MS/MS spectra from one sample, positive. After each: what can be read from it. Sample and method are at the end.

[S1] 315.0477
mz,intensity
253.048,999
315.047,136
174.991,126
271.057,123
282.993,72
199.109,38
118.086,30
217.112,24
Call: Ion C14H12NaO7+, likely [M+Na]+ of C14H12O7; structure open. Another ion of the same compound would help confirm this. Estimated probability 0.91. tR 38 s.
Assigned peaks: m/z 253.048 C13H10NaO4+ (loss of CH2O3) | m/z 271.057 C13H12NaO5+ (loss of CO2) | m/z 315.047 C14H12NaO7+ (precursor)

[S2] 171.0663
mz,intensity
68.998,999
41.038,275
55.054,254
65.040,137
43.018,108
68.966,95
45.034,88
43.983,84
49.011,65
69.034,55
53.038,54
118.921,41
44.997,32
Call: Ion C8H11O4+, likely [M+H]+ of C8H10O4; structure open. Estimated probability 0.91. tR 43 s.
Assigned peaks: m/z 41.038 C3H5+ (loss of C5H6O4) | m/z 43.018 C2H3O+ (loss of C6H8O3) | m/z 45.034 C2H5O+ (loss of C6H6O3) | m/z 53.038 C4H5+ (loss of C4H6O4) | m/z 55.054 C4H7+ (loss of C4H4O4) | m/z 65.040 C5H5+ (loss of C3H6O4) | m/z 68.998 C3HO2+ (loss of C5H10O2) | m/z 69.034 C4H5O+ (loss of C4H6O3)
Structure candidates for C8H10O4 [M+H]+, most likely first: methyl 4-cyclopropyl-2,4-dioxobutanoate, COC(=O)C(=O)CC(=O)C1CC1 0.07 | methyl 2-hydroxy-4-oxocyclohex-2-ene-1-carboxylate, COC(=O)C1CCC(=O)C=C1O 0.05 | methyl 2,6-dioxocyclohexane-1-carboxylate, COC(=O)C1C(=O)CCCC1=O 0.03 | none of these 0.85

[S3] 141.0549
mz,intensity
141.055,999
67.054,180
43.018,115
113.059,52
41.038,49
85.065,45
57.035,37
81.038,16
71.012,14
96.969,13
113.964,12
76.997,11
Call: Ion C7H9O3+, likely [M+H]+ of C7H8O3; structure open. Estimated probability 0.81. tR 45 s.
Assigned peaks: m/z 41.038 C3H5+ (loss of C4H4O3) | m/z 43.018 C2H3O+ (loss of C5H6O2) | m/z 57.035 C3H5O+ (loss of C4H4O2) | m/z 67.054 C5H7+ (loss of C2H2O3) | m/z 71.012 C3H3O2+ (loss of C4H6O) | m/z 85.065 C5H9O+ (loss of C2O2) | m/z 113.059 C6H9O2+ (loss of CO) | m/z 141.055 C7H9O3+ (precursor)
Structure candidates for C7H8O3 [M+H]+, most likely first: 3-(1-hydroxyethylidene)-4-methylideneoxolan-2-one, C=C1COC(=O)C1=C(C)O 0.27 | 4-oxo-5-oxaspiro[2.4]heptane-2-carbaldehyde, O=CC1CC12CCOC2=O 0.12 | 2,9-dioxabicyclo[4.2.1]non-4-en-8-one, O=C1CC2C=CCOC1O2 0.10 | none of these 0.51

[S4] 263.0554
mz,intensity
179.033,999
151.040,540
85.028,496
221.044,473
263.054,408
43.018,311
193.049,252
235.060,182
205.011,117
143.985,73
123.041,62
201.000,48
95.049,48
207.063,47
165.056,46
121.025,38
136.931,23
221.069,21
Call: Ion C13H11O6+, likely [M+H]+ of C13H10O6; structure open. Estimated probability 0.91. tR 51 s.
Assigned peaks: m/z 43.018 C2H3O+ | m/z 85.028 C4H5O2+ (loss of C9H6O4) | m/z 95.049 C6H7O+ (loss of C7H4O5) | m/z 151.040 C8H7O3+ (loss of C5H4O3) | m/z 179.033 C9H7O4+ (loss of C4H4O2) | m/z 193.049 C10H9O4+ (loss of C3H2O2) | m/z 207.063 C11H11O4+ (loss of C2O2) | m/z 221.044 C11H9O5+ (loss of C2H2O) | m/z 235.060 C12H11O5+ (loss of CO) | m/z 263.054 C13H11O6+ (precursor)
Structure candidates for C13H10O6 [M+H]+, most likely first: CC1=CC(=O)C(=Cc2c(O)cc(C)oc2=O)C(=O)O1 0.34 | Erubescenschromone A, CC1=CC(=O)C2(COc3cc(O)c(O)cc3C2=O)O1 0.06 | none of these 0.60

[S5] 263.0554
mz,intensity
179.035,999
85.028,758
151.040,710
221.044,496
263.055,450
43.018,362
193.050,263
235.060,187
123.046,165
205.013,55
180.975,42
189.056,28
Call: Ion C13H11O6+, likely [M+H]+ of C13H10O6; structure open. Estimated probability 0.91. tR 53 s.
Assigned peaks: m/z 43.018 C2H3O+ | m/z 85.028 C4H5O2+ (loss of C9H6O4) | m/z 123.046 C7H7O2+ (loss of C6H4O4) | m/z 151.040 C8H7O3+ (loss of C5H4O3) | m/z 179.035 C9H7O4+ (loss of C4H4O2) | m/z 193.050 C10H9O4+ (loss of C3H2O2) | m/z 221.044 C11H9O5+ (loss of C2H2O) | m/z 235.060 C12H11O5+ (loss of CO) | m/z 263.055 C13H11O6+ (precursor)
Structure candidates for C13H10O6 [M+H]+, most likely first: CC1=CC(=O)C(=Cc2c(O)cc(C)oc2=O)C(=O)O1 0.34 | Erubescenschromone A, CC1=CC(=O)C2(COc3cc(O)c(O)cc3C2=O)O1 0.06 | none of these 0.60

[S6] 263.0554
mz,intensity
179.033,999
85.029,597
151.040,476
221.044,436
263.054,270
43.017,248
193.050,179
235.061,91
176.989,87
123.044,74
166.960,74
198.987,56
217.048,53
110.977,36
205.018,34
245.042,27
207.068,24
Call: Ion C13H11O6+, likely [M+H]+ of C13H10O6; structure open. Estimated probability 0.91. tR 55 s.
Assigned peaks: m/z 43.017 C2H3O+ | m/z 85.029 C4H5O2+ (loss of C9H6O4) | m/z 123.044 C7H7O2+ (loss of C6H4O4) | m/z 151.040 C8H7O3+ (loss of C5H4O3) | m/z 179.033 C9H7O4+ (loss of C4H4O2) | m/z 193.050 C10H9O4+ (loss of C3H2O2) | m/z 217.048 C12H9O4+ (loss of CH2O2) | m/z 221.044 C11H9O5+ (loss of C2H2O) | m/z 235.061 C12H11O5+ (loss of CO) | m/z 263.054 C13H11O6+ (precursor)
Structure candidates for C13H10O6 [M+H]+, most likely first: CC1=CC(=O)C(=Cc2c(O)cc(C)oc2=O)C(=O)O1 0.34 | Erubescenschromone A, CC1=CC(=O)C2(COc3cc(O)c(O)cc3C2=O)O1 0.06 | none of these 0.60

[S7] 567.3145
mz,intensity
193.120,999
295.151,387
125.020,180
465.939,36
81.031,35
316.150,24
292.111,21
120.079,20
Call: Not annotated. tR 57 s.

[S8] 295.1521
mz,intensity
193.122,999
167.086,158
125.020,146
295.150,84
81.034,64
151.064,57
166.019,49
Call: Unassigned. tR 62 s.

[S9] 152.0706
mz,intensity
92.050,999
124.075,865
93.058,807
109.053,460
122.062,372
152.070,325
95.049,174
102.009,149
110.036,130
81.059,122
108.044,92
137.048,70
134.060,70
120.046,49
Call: Composition C8H10NO2+; not identified further. Estimated probability 1.00. tR 63 s.
Assigned peaks: m/z 92.050 C6H6N+ (loss of C2H4O2) | m/z 95.049 C6H7O+ (loss of C2H3NO) | m/z 108.044 C6H6NO+ (loss of C2H4O) | m/z 124.075 C7H10NO+ (loss of CO) | m/z 134.060 C8H8NO+ (loss of H2O) | m/z 152.070 C8H10NO2+ (precursor)

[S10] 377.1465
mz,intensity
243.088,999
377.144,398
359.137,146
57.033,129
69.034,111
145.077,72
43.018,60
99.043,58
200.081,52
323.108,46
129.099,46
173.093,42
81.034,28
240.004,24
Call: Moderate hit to Riboflavin, Cc1cc2nc3c(=O)[nH]c(=O)nc-3n(CC(O)C(O)C(O)CO)c2cc1C; C17H20N4O6 as [M+H]+. The formula is firmer than the structure. tR 71 s.
Assigned peaks: m/z 57.033 C3H5O+ | m/z 69.034 C4H5O+ | m/z 81.034 C5H5O+ | m/z 99.043 C5H7O2+ | m/z 200.081 C11H10N3O+ (loss of C6H11NO5) | m/z 359.137 C17H19N4O5+ (loss of H2O) | m/z 377.144 C17H21N4O6+ (precursor)

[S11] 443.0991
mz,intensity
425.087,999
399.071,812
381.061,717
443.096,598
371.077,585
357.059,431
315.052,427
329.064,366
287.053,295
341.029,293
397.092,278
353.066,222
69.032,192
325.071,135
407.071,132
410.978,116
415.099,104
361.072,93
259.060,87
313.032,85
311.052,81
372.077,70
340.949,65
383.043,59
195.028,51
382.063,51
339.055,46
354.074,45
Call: Ion C22H19O10+, likely [M+H]+ of C22H18O10; structure open. Estimated probability 0.95. tR 82 s.
Assigned peaks: m/z 69.032 C4H5O+ | m/z 195.028 C9H7O5+ | m/z 259.060 C14H11O5+ (loss of C8H8O5) | m/z 287.053 C15H11O6+ (loss of C7H8O4) | m/z 311.052 C17H11O6+ (loss of C5H8O4) | m/z 313.032 C16H9O7+ (loss of C6H10O3) | m/z 315.052 C16H11O7+ (loss of C6H8O3) | m/z 325.071 C18H13O6+ (loss of C4H6O4) | m/z 329.064 C17H13O7+ (loss of C5H6O3) | m/z 341.029 C17H9O8+ (loss of C5H10O2) | m/z 353.066 C19H13O7+ (loss of C3H6O3) | m/z 357.059 C18H13O8+ (loss of C4H6O2) | m/z 361.072 C21H13O6+ (loss of CH6O4) | m/z 371.077 C19H15O8+ (loss of C3H4O2) | m/z 381.061 C20H13O8+ (loss of C2H6O2) | m/z 383.043 C19H11O9+ (loss of C3H8O) | m/z 397.092 C21H17O8+ (loss of CH2O2) | m/z 399.071 C20H15O9+ (loss of C2H4O) | m/z 407.071 C22H15O8+ (loss of 2 H2O) | m/z 415.099 C21H19O9+ (loss of CO) | m/z 425.087 C22H17O9+ (loss of H2O) | m/z 443.096 C22H19O10+ (precursor)

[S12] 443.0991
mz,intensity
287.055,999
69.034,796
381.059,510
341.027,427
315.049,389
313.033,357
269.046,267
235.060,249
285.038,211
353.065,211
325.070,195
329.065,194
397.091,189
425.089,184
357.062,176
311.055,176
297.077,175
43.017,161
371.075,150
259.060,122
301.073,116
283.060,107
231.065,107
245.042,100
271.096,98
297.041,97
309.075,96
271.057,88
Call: Ion C22H19O10+, likely [M+H]+ of C22H18O10; structure open. Estimated probability 0.96. tR 83 s.
Assigned peaks: m/z 43.017 C2H3O+ | m/z 69.034 C4H5O+ | m/z 231.065 C13H11O4+ | m/z 235.060 C12H11O5+ | m/z 245.042 C13H9O5+ (loss of C9H10O5) | m/z 259.060 C14H11O5+ (loss of C8H8O5) | m/z 269.046 C15H9O5+ (loss of C7H10O5) | m/z 271.057 C15H11O5+ (loss of C7H8O5) | m/z 271.096 C16H15O4+ (loss of C6H4O6) | m/z 283.060 C16H11O5+ (loss of C6H8O5) | m/z 285.038 C15H9O6+ (loss of C7H10O4) | m/z 287.055 C15H11O6+ (loss of C7H8O4) | m/z 297.041 C16H9O6+ (loss of C6H10O4) | m/z 297.077 C17H13O5+ (loss of C5H6O5) | m/z 301.073 C16H13O6+ (loss of C6H6O4) | m/z 309.075 C18H13O5+ (loss of C4H6O5) | m/z 311.055 C17H11O6+ (loss of C5H8O4) | m/z 313.033 C16H9O7+ (loss of C6H10O3) | m/z 315.049 C16H11O7+ (loss of C6H8O3) | m/z 325.070 C18H13O6+ (loss of C4H6O4) | m/z 329.065 C17H13O7+ (loss of C5H6O3) | m/z 341.027 C17H9O8+ (loss of C5H10O2) | m/z 353.065 C19H13O7+ (loss of C3H6O3) | m/z 357.062 C18H13O8+ (loss of C4H6O2) | m/z 371.075 C19H15O8+ (loss of C3H4O2) | m/z 381.059 C20H13O8+ (loss of C2H6O2) | m/z 397.091 C21H17O8+ (loss of CH2O2) | m/z 425.089 C22H17O9+ (loss of H2O)

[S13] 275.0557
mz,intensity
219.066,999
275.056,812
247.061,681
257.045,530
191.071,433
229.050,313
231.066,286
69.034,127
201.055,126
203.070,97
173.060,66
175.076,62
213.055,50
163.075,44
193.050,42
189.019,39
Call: Best ion formula, uncertain: C14H11O6+. Estimated probability 0.80. tR 83 s.
Assigned peaks: m/z 69.034 C4H5O+ | m/z 173.060 C11H9O2+ (loss of C3H2O4) | m/z 175.076 C11H11O2+ (loss of C3O4) | m/z 191.071 C11H11O3+ (loss of C3O3) | m/z 193.050 C10H9O4+ (loss of C4H2O2) | m/z 201.055 C12H9O3+ (loss of C2H2O3) | m/z 203.070 C12H11O3+ (loss of C2O3) | m/z 213.055 C13H9O3+ (loss of CH2O3) | m/z 219.066 C12H11O4+ (loss of C2O2) | m/z 229.050 C13H9O4+ (loss of CH2O2) | m/z 231.066 C13H11O4+ (loss of CO2) | m/z 247.061 C13H11O5+ (loss of CO) | m/z 257.045 C14H9O5+ (loss of H2O) | m/z 275.056 C14H11O6+ (precursor)

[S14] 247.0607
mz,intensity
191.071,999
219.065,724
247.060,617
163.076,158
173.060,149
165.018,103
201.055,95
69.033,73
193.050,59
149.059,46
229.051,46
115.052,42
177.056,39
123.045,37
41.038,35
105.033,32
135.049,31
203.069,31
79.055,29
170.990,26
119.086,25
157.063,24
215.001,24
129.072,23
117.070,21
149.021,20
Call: Composition C13H11O5+; not identified further. Estimated probability 1.00. tR 85 s.
Assigned peaks: m/z 69.033 C4H5O+ (loss of C9H6O4) | m/z 115.052 C9H7+ (loss of C4H4O5) | m/z 149.059 C9H9O2+ (loss of C4H2O3) | m/z 163.076 C10H11O2+ (loss of C3O3) | m/z 165.018 C8H5O4+ (loss of C5H6O) | m/z 173.060 C11H9O2+ (loss of C2H2O3) | m/z 191.071 C11H11O3+ (loss of C2O2) | m/z 193.050 C10H9O4+ (loss of C3H2O) | m/z 201.055 C12H9O3+ (loss of CH2O2) | m/z 219.065 C12H11O4+ (loss of CO) | m/z 229.051 C13H9O4+ (loss of H2O) | m/z 247.060 C13H11O5+ (precursor)

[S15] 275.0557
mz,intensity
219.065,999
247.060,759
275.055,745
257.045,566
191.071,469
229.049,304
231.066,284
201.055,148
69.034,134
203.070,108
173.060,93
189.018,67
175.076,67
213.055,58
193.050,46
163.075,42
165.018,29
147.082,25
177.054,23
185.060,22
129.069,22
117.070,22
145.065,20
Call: Best ion formula, uncertain: C14H11O6+. Estimated probability 0.80. tR 88 s.
Assigned peaks: m/z 69.034 C4H5O+ | m/z 173.060 C11H9O2+ (loss of C3H2O4) | m/z 175.076 C11H11O2+ (loss of C3O4) | m/z 191.071 C11H11O3+ (loss of C3O3) | m/z 193.050 C10H9O4+ (loss of C4H2O2) | m/z 201.055 C12H9O3+ (loss of C2H2O3) | m/z 203.070 C12H11O3+ (loss of C2O3) | m/z 213.055 C13H9O3+ (loss of CH2O3) | m/z 219.065 C12H11O4+ (loss of C2O2) | m/z 229.049 C13H9O4+ (loss of CH2O2) | m/z 231.066 C13H11O4+ (loss of CO2) | m/z 247.060 C13H11O5+ (loss of CO) | m/z 257.045 C14H9O5+ (loss of H2O) | m/z 275.055 C14H11O6+ (precursor)

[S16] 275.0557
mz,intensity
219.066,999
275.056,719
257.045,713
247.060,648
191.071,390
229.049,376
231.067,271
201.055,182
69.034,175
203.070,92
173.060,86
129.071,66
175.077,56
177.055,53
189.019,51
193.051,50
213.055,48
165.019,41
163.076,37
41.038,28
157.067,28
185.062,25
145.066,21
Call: Ion C14H11O6+, likely [M+H]+ of C14H10O6; structure open. Estimated probability 0.71. tR 90 s.
Assigned peaks: m/z 69.034 C4H5O+ | m/z 129.071 C10H9+ (loss of C4H2O6) | m/z 165.019 C8H5O4+ (loss of C6H6O2) | m/z 173.060 C11H9O2+ (loss of C3H2O4) | m/z 175.077 C11H11O2+ (loss of C3O4) | m/z 177.055 C10H9O3+ (loss of C4H2O3) | m/z 191.071 C11H11O3+ (loss of C3O3) | m/z 193.051 C10H9O4+ (loss of C4H2O2) | m/z 201.055 C12H9O3+ (loss of C2H2O3) | m/z 203.070 C12H11O3+ (loss of C2O3) | m/z 213.055 C13H9O3+ (loss of CH2O3) | m/z 219.066 C12H11O4+ (loss of C2O2) | m/z 229.049 C13H9O4+ (loss of CH2O2) | m/z 231.067 C13H11O4+ (loss of CO2) | m/z 247.060 C13H11O5+ (loss of CO) | m/z 257.045 C14H9O5+ (loss of H2O) | m/z 275.056 C14H11O6+ (precursor)
Structure candidates for C14H10O6 [M+H]+, most likely first: 3,4,8,9-tetrahydroxy-1-methylbenzo[c]chromen-6-one, Cc1cc(O)c(O)c2oc(=O)c3cc(O)c(O)cc3c12 0.06 | 3,4,9,10-tetrahydroxy-8-methylbenzo[c]chromen-6-one, Cc1cc2c(=O)oc3c(O)c(O)ccc3c2c(O)c1O 0.04 | 1,2,3-trihydroxy-6-methoxyxanthen-9-one, COc1ccc2c(=O)c3c(O)c(O)c(O)cc3oc2c1 0.04 | none of these 0.86

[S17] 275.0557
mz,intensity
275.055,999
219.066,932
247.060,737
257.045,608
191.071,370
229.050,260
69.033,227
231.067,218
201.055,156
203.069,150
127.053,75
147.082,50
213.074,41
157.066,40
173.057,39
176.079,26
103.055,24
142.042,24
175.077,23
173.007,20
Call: Ion C14H11O6+, likely [M+H]+ of C14H10O6; structure open. Estimated probability 0.71. tR 95 s.
Assigned peaks: m/z 69.033 C4H5O+ | m/z 127.053 C10H7+ (loss of C4H4O6) | m/z 157.066 C11H9O+ (loss of C3H2O5) | m/z 191.071 C11H11O3+ (loss of C3O3) | m/z 201.055 C12H9O3+ (loss of C2H2O3) | m/z 203.069 C12H11O3+ (loss of C2O3) | m/z 219.066 C12H11O4+ (loss of C2O2) | m/z 229.050 C13H9O4+ (loss of CH2O2) | m/z 231.067 C13H11O4+ (loss of CO2) | m/z 247.060 C13H11O5+ (loss of CO) | m/z 257.045 C14H9O5+ (loss of H2O) | m/z 275.055 C14H11O6+ (precursor)
Structure candidates for C14H10O6 [M+H]+, most likely first: 3,4,8,9-tetrahydroxy-1-methylbenzo[c]chromen-6-one, Cc1cc(O)c(O)c2oc(=O)c3cc(O)c(O)cc3c12 0.06 | 3,4,9,10-tetrahydroxy-8-methylbenzo[c]chromen-6-one, Cc1cc2c(=O)oc3c(O)c(O)ccc3c2c(O)c1O 0.04 | 1,2,3-trihydroxy-6-methoxyxanthen-9-one, COc1ccc2c(=O)c3c(O)c(O)c(O)cc3oc2c1 0.04 | none of these 0.86

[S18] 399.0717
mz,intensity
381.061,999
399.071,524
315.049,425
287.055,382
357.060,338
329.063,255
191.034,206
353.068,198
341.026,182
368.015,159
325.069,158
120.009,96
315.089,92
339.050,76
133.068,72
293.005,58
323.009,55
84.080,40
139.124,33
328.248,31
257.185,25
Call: Ion C20H15O9+, likely [M+H]+ of C20H14O9; structure open. Estimated probability 0.94. tR 95 s.
Assigned peaks: m/z 191.034 C10H7O4+ | m/z 287.055 C15H11O6+ (loss of C5H4O3) | m/z 315.049 C16H11O7+ (loss of C4H4O2) | m/z 315.089 C17H15O6+ (loss of C3O3) | m/z 325.069 C18H13O6+ (loss of C2H2O3) | m/z 329.063 C17H13O7+ (loss of C3H2O2) | m/z 339.050 C18H11O7+ (loss of C2H4O2) | m/z 341.026 C17H9O8+ (loss of C3H6O) | m/z 353.068 C19H13O7+ (loss of CH2O2) | m/z 357.060 C18H13O8+ (loss of C2H2O) | m/z 381.061 C20H13O8+ (loss of H2O) | m/z 399.071 C20H15O9+ (precursor)

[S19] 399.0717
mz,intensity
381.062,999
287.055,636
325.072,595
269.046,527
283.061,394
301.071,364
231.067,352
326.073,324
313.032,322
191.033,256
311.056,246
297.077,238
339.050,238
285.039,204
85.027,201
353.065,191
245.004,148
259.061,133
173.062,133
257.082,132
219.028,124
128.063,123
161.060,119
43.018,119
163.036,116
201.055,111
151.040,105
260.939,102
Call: Ion C20H15O9+, likely [M+H]+ of C20H14O9; structure open. Estimated probability 0.94. tR 95 s.
Assigned peaks: m/z 43.018 C2H3O+ | m/z 85.027 C4H5O2+ | m/z 151.040 C8H7O3+ | m/z 161.060 C10H9O2+ | m/z 191.033 C10H7O4+ | m/z 201.055 C12H9O3+ (loss of C8H6O6) | m/z 219.028 C11H7O5+ (loss of C9H8O4) | m/z 231.067 C13H11O4+ (loss of C7H4O5) | m/z 259.061 C14H11O5+ (loss of C6H4O4) | m/z 269.046 C15H9O5+ (loss of C5H6O4) | m/z 283.061 C16H11O5+ (loss of C4H4O4) | m/z 285.039 C15H9O6+ (loss of C5H6O3) | m/z 287.055 C15H11O6+ (loss of C5H4O3) | m/z 297.077 C17H13O5+ (loss of C3H2O4) | m/z 301.071 C16H13O6+ (loss of C4H2O3) | m/z 311.056 C17H11O6+ (loss of C3H4O3) | m/z 313.032 C16H9O7+ (loss of C4H6O2) | m/z 325.072 C18H13O6+ (loss of C2H2O3) | m/z 339.050 C18H11O7+ (loss of C2H4O2) | m/z 353.065 C19H13O7+ (loss of CH2O2) | m/z 381.062 C20H13O8+ (loss of H2O)

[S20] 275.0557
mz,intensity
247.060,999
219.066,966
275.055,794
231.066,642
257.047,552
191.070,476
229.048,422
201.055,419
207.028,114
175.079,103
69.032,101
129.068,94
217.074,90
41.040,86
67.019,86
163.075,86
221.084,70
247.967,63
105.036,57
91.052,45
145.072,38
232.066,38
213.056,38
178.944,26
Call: Best ion formula, uncertain: C14H11O6+. Estimated probability 0.80. tR 98 s.
Assigned peaks: m/z 41.040 C3H5+ | m/z 67.019 C4H3O+ | m/z 69.032 C4H5O+ | m/z 129.068 C10H9+ (loss of C4H2O6) | m/z 191.070 C11H11O3+ (loss of C3O3) | m/z 201.055 C12H9O3+ (loss of C2H2O3) | m/z 207.028 C10H7O5+ (loss of C4H4O) | m/z 219.066 C12H11O4+ (loss of C2O2) | m/z 229.048 C13H9O4+ (loss of CH2O2) | m/z 231.066 C13H11O4+ (loss of CO2) | m/z 247.060 C13H11O5+ (loss of CO) | m/z 257.047 C14H9O5+ (loss of H2O) | m/z 275.055 C14H11O6+ (precursor)
Structure candidates for C14H10O6 [M+H]+, most likely first: 3,4,8,9-tetrahydroxy-1-methylbenzo[c]chromen-6-one, Cc1cc(O)c(O)c2oc(=O)c3cc(O)c(O)cc3c12 0.06 | 3,4,9,10-tetrahydroxy-8-methylbenzo[c]chromen-6-one, Cc1cc2c(=O)oc3c(O)c(O)ccc3c2c(O)c1O 0.04 | 1,2,3-trihydroxy-6-methoxyxanthen-9-one, COc1ccc2c(=O)c3c(O)c(O)c(O)cc3oc2c1 0.04 | none of these 0.86

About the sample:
Source: Penicillium phoeniceum
Mass spectrometer: 6545 Q-TOF LC/MS
This injection: extract: diluted in acetonitrile; time: 11 days; genotype: wild type; medium: CY90; strain: DTO 259-B9
Data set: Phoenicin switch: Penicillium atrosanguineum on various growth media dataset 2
